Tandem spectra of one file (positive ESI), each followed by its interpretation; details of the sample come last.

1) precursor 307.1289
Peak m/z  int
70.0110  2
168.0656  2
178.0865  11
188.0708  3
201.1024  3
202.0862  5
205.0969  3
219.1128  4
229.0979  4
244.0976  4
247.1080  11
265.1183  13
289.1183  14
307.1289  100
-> Composition C15H19N2O5+; not identified further. CE 27.5.
Peaks: 168.0656 C8H10NO3+ | 178.0865 C10H12NO2+ | 188.0708 C11H10NO2+ | 201.1024 C12H13N2O+ | 202.0862 C12H12NO2+ | 205.0969 C11H13N2O2+ | 219.1128 C12H15N2O2+ | 229.0979 C13H13N2O2+ | 244.0976 C14H14NO3+ | 247.1080 C13H15N2O3+ | 265.1183 C13H17N2O4+ | 289.1183 C15H17N2O4+ | 307.1289 precursor

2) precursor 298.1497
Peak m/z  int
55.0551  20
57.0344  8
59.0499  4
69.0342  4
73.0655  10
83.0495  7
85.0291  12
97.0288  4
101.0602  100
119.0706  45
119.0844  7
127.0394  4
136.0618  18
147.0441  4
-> Ion C11H24NO8+, likely [M+NH4]+ of C11H20O8; structure open. CE 27.5.
Peaks: 55.0551 C4H7+ | 57.0344 C3H5O+ | 73.0655 C4H9O+ | 83.0495 C5H7O+ | 85.0291 C4H5O2+ | 101.0602 C5H9O2+ | 119.0706 C5H11O3+ | 147.0441 C9H7O2+

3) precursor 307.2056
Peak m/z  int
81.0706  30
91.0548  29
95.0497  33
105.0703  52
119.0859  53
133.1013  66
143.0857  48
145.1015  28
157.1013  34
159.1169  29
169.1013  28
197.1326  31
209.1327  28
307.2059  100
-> Best ion formula, uncertain: C22H27O+. CE 27.5.
Peaks: 81.0706 C6H9+ | 91.0548 C7H7+ | 95.0497 C6H7O+ | 105.0703 C8H9+ | 119.0859 C9H11+ | 133.1013 C10H13+ | 143.0857 C11H11+ | 145.1015 C11H13+ | 157.1013 C12H13+ | 159.1169 C12H15+ | 169.1013 C13H13+ | 197.1326 C15H17+ | 209.1327 C16H17+ | 307.2059 precursor

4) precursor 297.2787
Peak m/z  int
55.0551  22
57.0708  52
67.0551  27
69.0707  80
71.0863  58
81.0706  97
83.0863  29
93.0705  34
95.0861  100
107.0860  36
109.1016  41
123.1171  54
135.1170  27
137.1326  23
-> Composition C19H37O2+; not identified further. CE 27.5.
Peaks: 55.0551 C4H7+ | 57.0708 C4H9+ | 67.0551 C5H7+ | 69.0707 C5H9+ | 71.0863 C5H11+ | 81.0706 C6H9+ | 83.0863 C6H11+ | 93.0705 C7H9+ | 95.0861 C7H11+ | 107.0860 C8H11+ | 109.1016 C8H13+ | 123.1171 C9H15+ | 135.1170 C10H15+ | 137.1326 C10H17+

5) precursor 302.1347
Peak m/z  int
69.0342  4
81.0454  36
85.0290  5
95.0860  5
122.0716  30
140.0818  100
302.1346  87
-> Ion C12H20N3O6+, likely [M+H]+ of C12H19N3O6; structure open. Class: Organooxygen compounds. CE 27.5.
Peaks: 69.0342 C4H5O+ | 81.0454 C4H5N2+ | 85.0290 C4H5O2+ | 95.0860 C7H11+ | 122.0716 C6H8N3+ | 140.0818 C6H10N3O+ | 302.1346 precursor
Possible structures for C12H19N3O6 [M+H]+ (probability): 0.16 Cc1ncc(COC2OC(CO)C(O)C(O)C2O)c(N)n1 (in silico) | 0.84 none of these

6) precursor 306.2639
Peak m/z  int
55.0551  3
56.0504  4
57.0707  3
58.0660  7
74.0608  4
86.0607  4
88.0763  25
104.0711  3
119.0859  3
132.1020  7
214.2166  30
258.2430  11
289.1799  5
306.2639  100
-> Best ion formula, uncertain: C16H36NO4+. CE 27.5.
Peaks: 55.0551 C4H7+ | 56.0504 C3H6N+ | 57.0707 C4H9+ | 58.0660 C3H8N+ | 74.0608 C3H8NO+ | 86.0607 C4H8NO+ | 88.0763 C4H10NO+ | 104.0711 C4H10NO2+ | 119.0859 C9H11+ | 132.1020 C6H14NO2+ | 214.2166 C13H28NO+ | 258.2430 C15H32NO2+ | 306.2639 precursor

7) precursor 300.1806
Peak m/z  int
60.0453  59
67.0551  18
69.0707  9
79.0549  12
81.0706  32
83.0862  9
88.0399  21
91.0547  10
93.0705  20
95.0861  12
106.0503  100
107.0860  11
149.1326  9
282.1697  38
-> Composition C15H26NO5+; not identified further. CE 27.5.
Peaks: 60.0453 C2H6NO+ | 67.0551 C5H7+ | 69.0707 C5H9+ | 79.0549 C6H7+ | 81.0706 C6H9+ | 83.0862 C6H11+ | 88.0399 C3H6NO2+ | 91.0547 C7H7+ | 93.0705 C7H9+ | 95.0861 C7H11+ | 106.0503 C3H8NO3+ | 107.0860 C8H11+ | 149.1326 C11H17+ | 282.1697 C15H24NO4+

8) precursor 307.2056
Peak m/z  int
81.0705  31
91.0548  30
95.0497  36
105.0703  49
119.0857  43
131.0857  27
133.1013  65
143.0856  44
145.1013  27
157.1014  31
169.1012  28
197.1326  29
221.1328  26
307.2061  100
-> Best ion formula, uncertain: C22H27O+. CE 27.5.
Peaks: 81.0705 C6H9+ | 91.0548 C7H7+ | 95.0497 C6H7O+ | 105.0703 C8H9+ | 119.0857 C9H11+ | 131.0857 C10H11+ | 133.1013 C10H13+ | 143.0856 C11H11+ | 145.1013 C11H13+ | 157.1014 C12H13+ | 169.1012 C13H13+ | 197.1326 C15H17+ | 221.1328 C17H17+ | 307.2061 precursor

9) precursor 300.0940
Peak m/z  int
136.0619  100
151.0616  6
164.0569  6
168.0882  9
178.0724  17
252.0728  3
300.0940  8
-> Ion C10H14N5O6+, likely [M+H]+ of C10H13N5O6; structure open. CE 27.5.
Peaks: 136.0619 C5H6N5+ | 151.0616 C6H7N4O+ | 164.0569 C6H6N5O+ | 168.0882 C6H10N5O+ | 178.0724 C7H8N5O+ | 300.0940 precursor

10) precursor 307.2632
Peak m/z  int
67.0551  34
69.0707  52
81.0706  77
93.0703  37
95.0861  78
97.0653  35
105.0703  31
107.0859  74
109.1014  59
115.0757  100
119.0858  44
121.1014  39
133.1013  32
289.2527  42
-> Ion C20H35O2+, likely [M+H]+ of C20H34O2; structure open. CE 27.5.
Peaks: 67.0551 C5H7+ | 69.0707 C5H9+ | 81.0706 C6H9+ | 93.0703 C7H9+ | 95.0861 C7H11+ | 97.0653 C6H9O+ | 105.0703 C8H9+ | 107.0859 C8H11+ | 109.1014 C8H13+ | 115.0757 C6H11O2+ | 119.0858 C9H11+ | 121.1014 C9H13+ | 133.1013 C10H13+ | 289.2527 C20H33O+

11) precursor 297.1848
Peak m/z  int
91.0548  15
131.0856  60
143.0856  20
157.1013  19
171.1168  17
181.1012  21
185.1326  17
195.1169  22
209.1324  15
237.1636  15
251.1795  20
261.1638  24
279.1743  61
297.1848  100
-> Composition C20H25O2+; not identified further. CE 27.5.
Peaks: 91.0548 C7H7+ | 131.0856 C10H11+ | 143.0856 C11H11+ | 157.1013 C12H13+ | 171.1168 C13H15+ | 181.1012 C14H13+ | 185.1326 C14H17+ | 195.1169 C15H15+ | 209.1324 C16H17+ | 237.1636 C18H21+ | 251.1795 C19H23+ | 261.1638 C20H21+ | 279.1743 C20H23O+ | 297.1848 precursor

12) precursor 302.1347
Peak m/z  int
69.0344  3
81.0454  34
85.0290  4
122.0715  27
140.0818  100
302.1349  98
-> Ion C12H20N3O6+, likely [M+H]+ of C12H19N3O6; structure open. Class: Organooxygen compounds. CE 27.5.
Peaks: 81.0454 C4H5N2+ | 122.0715 C6H8N3+ | 140.0818 C6H10N3O+ | 302.1349 precursor
Possible structures for C12H19N3O6 [M+H]+ (probability): 0.16 Cc1ncc(COC2OC(CO)C(O)C(O)C2O)c(N)n1 (in silico) | 0.84 none of these

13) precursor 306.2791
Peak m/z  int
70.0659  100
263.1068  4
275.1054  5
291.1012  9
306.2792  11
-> Composition C20H36NO+; not identified further. CE 27.5.
Peaks: 70.0659 C4H8N+ | 306.2792 precursor

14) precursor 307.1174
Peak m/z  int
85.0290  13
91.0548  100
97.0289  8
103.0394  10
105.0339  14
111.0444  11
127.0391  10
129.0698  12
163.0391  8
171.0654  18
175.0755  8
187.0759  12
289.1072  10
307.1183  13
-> Composition C16H19O6+; not identified further. CE 27.5.
Peaks: 85.0290 C4H5O2+ | 91.0548 C7H7+ | 97.0289 C5H5O2+ | 103.0394 C4H7O3+ | 105.0339 C7H5O+ | 111.0444 C6H7O2+ | 127.0391 C6H7O3+ | 129.0698 C10H9+ | 163.0391 C9H7O3+ | 171.0654 C8H11O4+ | 175.0755 C11H11O2+ | 187.0759 C12H11O2+ | 289.1072 C16H17O5+ | 307.1183 precursor

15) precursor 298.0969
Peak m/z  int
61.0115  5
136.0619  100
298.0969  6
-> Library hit: 5'-methylthioadenosine; C11H15N5O3S; [M+H]+; CSCC1OC(n2cnc3c(N)ncnc32)C(O)C1O. CE 27.5.
Peaks: 61.0115 C2H5S+ | 136.0619 C5H6N5+ protonated adenine | 298.0969 precursor

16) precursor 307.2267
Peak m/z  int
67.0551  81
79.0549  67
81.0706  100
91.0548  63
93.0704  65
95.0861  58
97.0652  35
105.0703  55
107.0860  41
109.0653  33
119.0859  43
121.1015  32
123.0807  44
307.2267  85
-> Composition C19H31O3+; not identified further. CE 27.5.
Peaks: 67.0551 C5H7+ | 79.0549 C6H7+ | 81.0706 C6H9+ | 91.0548 C7H7+ | 93.0704 C7H9+ | 95.0861 C7H11+ | 97.0652 C6H9O+ | 105.0703 C8H9+ | 107.0860 C8H11+ | 109.0653 C7H9O+ | 119.0859 C9H11+ | 121.1015 C9H13+ | 123.0807 C8H11O+ | 307.2267 precursor

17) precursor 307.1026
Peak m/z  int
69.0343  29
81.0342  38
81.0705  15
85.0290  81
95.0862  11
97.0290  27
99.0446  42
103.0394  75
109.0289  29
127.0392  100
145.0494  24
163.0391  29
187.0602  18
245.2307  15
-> Composition C12H19O9+; not identified further. CE 27.5.
Peaks: 69.0343 C4H5O+ | 81.0342 C5H5O+ | 81.0705 C6H9+ | 85.0290 C4H5O2+ | 95.0862 C7H11+ | 97.0290 C5H5O2+ | 99.0446 C5H7O2+ | 103.0394 C4H7O3+ | 109.0289 C6H5O2+ | 127.0392 C6H7O3+ | 145.0494 C6H9O4+ | 163.0391 C9H7O3+ | 187.0602 C8H11O5+

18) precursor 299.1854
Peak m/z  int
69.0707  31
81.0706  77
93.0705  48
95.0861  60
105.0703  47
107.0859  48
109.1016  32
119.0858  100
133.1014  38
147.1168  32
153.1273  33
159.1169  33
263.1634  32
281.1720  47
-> Composition C16H27O5+; not identified further. CE 27.5.
Peaks: 69.0707 C5H9+ | 81.0706 C6H9+ | 93.0705 C7H9+ | 95.0861 C7H11+ | 105.0703 C8H9+ | 107.0859 C8H11+ | 109.1016 C8H13+ | 119.0858 C9H11+ | 133.1014 C10H13+ | 147.1168 C11H15+ | 153.1273 C10H17O+ | 159.1169 C12H15+

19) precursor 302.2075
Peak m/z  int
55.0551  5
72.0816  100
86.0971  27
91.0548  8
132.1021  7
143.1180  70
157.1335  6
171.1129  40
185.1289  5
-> Ion C14H28N3O4+, likely [M+H]+ of C14H27N3O4; structure open. CE 27.5.
Peaks: 55.0551 C4H7+ | 72.0816 C4H10N+ | 86.0971 C5H12N+ | 91.0548 C7H7+ | 132.1021 C6H14NO2+ | 143.1180 C7H15N2O+ | 157.1335 C8H17N2O+ | 171.1129 C8H15N2O2+ | 185.1289 C9H17N2O2+
Possible structures for C14H27N3O4 [M+H]+ (probability): 0.18 Ala-Val-Ile, CCC(C)C(NC(=O)C(NC(=O)C(C)N)C(C)C)C(=O)O | 0.12 Ala-Val-Leu, CC(C)CC(NC(=O)C(NC(=O)C(C)N)C(C)C)C(=O)O | 0.70 none of these

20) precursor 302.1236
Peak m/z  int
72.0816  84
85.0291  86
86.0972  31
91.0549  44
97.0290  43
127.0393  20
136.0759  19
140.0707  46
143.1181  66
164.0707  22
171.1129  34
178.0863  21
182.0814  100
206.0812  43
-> Ion C13H20NO7+, likely [M+H]+ of C13H19NO7; structure open. CE 27.5.
Peaks: 72.0816 C4H10N+ | 85.0291 C4H5O2+ | 86.0972 C5H12N+ | 91.0549 C7H7+ | 97.0290 C5H5O2+ | 127.0393 C6H7O3+ | 136.0759 C8H10NO+ | 140.0707 C7H10NO2+ | 164.0707 C9H10NO2+ | 178.0863 C10H12NO2+ | 182.0814 C9H12NO3+ | 206.0812 C11H12NO3+
Possible structures for C13H19NO7 [M+H]+ (probability): 0.26 CCC1=C(C)C(=O)N(C2OC(CO)C(O)C(O)C2O)C1=O | 0.74 none of these

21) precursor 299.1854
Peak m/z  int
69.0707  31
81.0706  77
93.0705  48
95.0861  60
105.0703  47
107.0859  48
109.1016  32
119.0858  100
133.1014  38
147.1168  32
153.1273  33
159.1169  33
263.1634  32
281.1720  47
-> Composition C16H27O5+; not identified further. CE 27.5.
Peaks: 69.0707 C5H9+ | 81.0706 C6H9+ | 93.0705 C7H9+ | 95.0861 C7H11+ | 105.0703 C8H9+ | 107.0859 C8H11+ | 109.1016 C8H13+ | 119.0858 C9H11+ | 133.1014 C10H13+ | 147.1168 C11H15+ | 153.1273 C10H17O+ | 159.1169 C12H15+

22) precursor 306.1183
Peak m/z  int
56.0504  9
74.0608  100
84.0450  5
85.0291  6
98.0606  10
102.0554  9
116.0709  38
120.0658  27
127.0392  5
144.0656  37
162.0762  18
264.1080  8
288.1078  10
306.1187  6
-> Composition C12H20NO8+; not identified further. CE 27.5.
Peaks: 56.0504 C3H6N+ | 74.0608 C3H8NO+ | 84.0450 C4H6NO+ | 85.0291 C4H5O2+ | 98.0606 C5H8NO+ | 102.0554 C4H8NO2+ | 116.0709 C5H10NO2+ | 120.0658 C4H10NO3+ | 127.0392 C6H7O3+ | 144.0656 C6H10NO3+ | 162.0762 C6H12NO4+ | 264.1080 C10H18NO7+ | 288.1078 C12H18NO7+ | 306.1187 precursor

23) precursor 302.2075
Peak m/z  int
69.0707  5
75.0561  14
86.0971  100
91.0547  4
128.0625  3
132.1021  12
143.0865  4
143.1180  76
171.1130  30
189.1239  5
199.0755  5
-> Ion C14H28N3O4+, likely [M+H]+ of C14H27N3O4; structure open. CE 27.5.
Peaks: 69.0707 C5H9+ | 75.0561 C2H7N2O+ | 86.0971 C5H12N+ | 91.0547 C7H7+ | 132.1021 C6H14NO2+ | 143.1180 C7H15N2O+ | 171.1130 C8H15N2O2+ | 189.1239 C8H17N2O3+
Possible structures for C14H27N3O4 [M+H]+ (probability): 0.17 Gly-Ile-Ile, CCC(C)C(NC(=O)C(NC(=O)CN)C(C)CC)C(=O)O | 0.05 Gly-Leu-Ile, CCC(C)C(NC(=O)C(CC(C)C)NC(=O)CN)C(=O)O | 0.04 Gly-Ile-Leu, CCC(C)C(NC(=O)CN)C(=O)NC(CC(C)C)C(=O)O | 0.74 none of these

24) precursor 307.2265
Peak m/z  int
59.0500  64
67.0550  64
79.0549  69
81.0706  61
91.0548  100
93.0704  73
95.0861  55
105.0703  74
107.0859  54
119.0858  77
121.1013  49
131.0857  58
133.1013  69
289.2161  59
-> Composition C19H31O3+; not identified further. CE 27.5.
Peaks: 59.0500 C3H7O+ | 67.0550 C5H7+ | 79.0549 C6H7+ | 81.0706 C6H9+ | 91.0548 C7H7+ | 93.0704 C7H9+ | 95.0861 C7H11+ | 105.0703 C8H9+ | 107.0859 C8H11+ | 119.0858 C9H11+ | 121.1013 C9H13+ | 131.0857 C10H11+ | 133.1013 C10H13+ | 289.2161 C19H29O2+

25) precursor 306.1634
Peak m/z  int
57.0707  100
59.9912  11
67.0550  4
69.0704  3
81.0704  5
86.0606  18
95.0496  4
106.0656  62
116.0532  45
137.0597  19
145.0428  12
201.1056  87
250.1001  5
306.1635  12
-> C16H23N3OS, seen as [M+H]+. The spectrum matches buprofezin, CC(C)N1C(=O)N(c2ccccc2)CSC1=NC(C)(C)C (MSI level 2). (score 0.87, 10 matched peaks). CE 27.5.
Peaks: 57.0707 C4H9+ | 59.9912 CH2NS+ | 86.0606 C4H8NO+ | 106.0656 C7H8N+ | 116.0532 C5H10NS+ | 145.0428 C5H9N2OS+ | 201.1056 C9H17N2OS+ | 306.1635 precursor

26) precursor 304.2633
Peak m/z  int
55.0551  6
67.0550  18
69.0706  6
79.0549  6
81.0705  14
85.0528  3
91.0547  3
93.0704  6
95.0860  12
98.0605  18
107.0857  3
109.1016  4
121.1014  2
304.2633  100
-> Best ion formula, uncertain: C20H34NO+. CE 27.5.
Peaks: 55.0551 C4H7+ | 67.0550 C5H7+ | 69.0706 C5H9+ | 79.0549 C6H7+ | 81.0705 C6H9+ | 91.0547 C7H7+ | 93.0704 C7H9+ | 95.0860 C7H11+ | 98.0605 C5H8NO+ | 107.0857 C8H11+ | 109.1016 C8H13+ | 121.1014 C9H13+ | 304.2633 precursor
Possible structures for C20H33NO [M+H]+ (probability): 0.12 CCC=CCC=CCC=CCCCCCCCC1=NCCO1 (in silico) | 0.88 none of these

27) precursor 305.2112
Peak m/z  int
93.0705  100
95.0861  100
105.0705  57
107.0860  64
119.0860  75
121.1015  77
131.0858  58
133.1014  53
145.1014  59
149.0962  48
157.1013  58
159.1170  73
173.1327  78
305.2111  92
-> Best formula C19H28O3 as [M+H]+; not identified further. CE 27.5.
Peaks: 93.0705 C7H9+ | 95.0861 C7H11+ | 105.0705 C8H9+ | 107.0860 C8H11+ | 119.0860 C9H11+ | 121.1015 C9H13+ | 131.0858 C10H11+ | 133.1014 C10H13+ | 145.1014 C11H13+ | 149.0962 C10H13O+ | 157.1013 C12H13+ | 159.1170 C12H15+ | 173.1327 C13H17+ | 305.2111 precursor

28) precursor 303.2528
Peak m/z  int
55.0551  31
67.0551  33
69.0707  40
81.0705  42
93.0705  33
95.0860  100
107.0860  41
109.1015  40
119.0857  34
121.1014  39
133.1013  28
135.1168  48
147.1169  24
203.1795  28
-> Ion C17H35O4+, likely [M+H]+ of C17H34O4; structure open. CE 27.5.
Peaks: 55.0551 C4H7+ | 67.0551 C5H7+ | 69.0707 C5H9+ | 81.0705 C6H9+ | 93.0705 C7H9+ | 95.0860 C7H11+ | 107.0860 C8H11+ | 109.1015 C8H13+ | 119.0857 C9H11+ | 121.1014 C9H13+ | 133.1013 C10H13+ | 135.1168 C10H15+ | 147.1169 C11H15+ | 203.1795 C15H23+

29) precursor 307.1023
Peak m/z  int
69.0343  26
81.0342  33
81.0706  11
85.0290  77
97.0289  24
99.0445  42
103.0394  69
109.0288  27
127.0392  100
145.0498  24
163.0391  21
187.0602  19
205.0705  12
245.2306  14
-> Composition C12H19O9+; not identified further. CE 27.5.
Peaks: 69.0343 C4H5O+ | 81.0342 C5H5O+ | 81.0706 C6H9+ | 85.0290 C4H5O2+ | 97.0289 C5H5O2+ | 99.0445 C5H7O2+ | 103.0394 C4H7O3+ | 109.0288 C6H5O2+ | 127.0392 C6H7O3+ | 145.0498 C6H9O4+ | 163.0391 C9H7O3+ | 187.0602 C8H11O5+ | 205.0705 C8H13O6+

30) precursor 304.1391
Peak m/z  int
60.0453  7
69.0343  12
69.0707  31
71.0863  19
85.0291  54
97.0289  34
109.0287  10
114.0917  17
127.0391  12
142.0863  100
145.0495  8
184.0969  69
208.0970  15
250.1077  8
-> Composition C13H22NO7+; not identified further. CE 27.5.
Peaks: 60.0453 C2H6NO+ | 69.0343 C4H5O+ | 69.0707 C5H9+ | 71.0863 C5H11+ | 85.0291 C4H5O2+ | 97.0289 C5H5O2+ | 109.0287 C6H5O2+ | 114.0917 C6H12NO+ | 127.0391 C6H7O3+ | 142.0863 C7H12NO2+ | 145.0495 C6H9O4+ | 184.0969 C9H14NO3+ | 208.0970 C11H14NO3+ | 250.1077 C13H16NO4+

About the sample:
Source given for the study: Solidago canadensis
Instrument: Q Exactive
Data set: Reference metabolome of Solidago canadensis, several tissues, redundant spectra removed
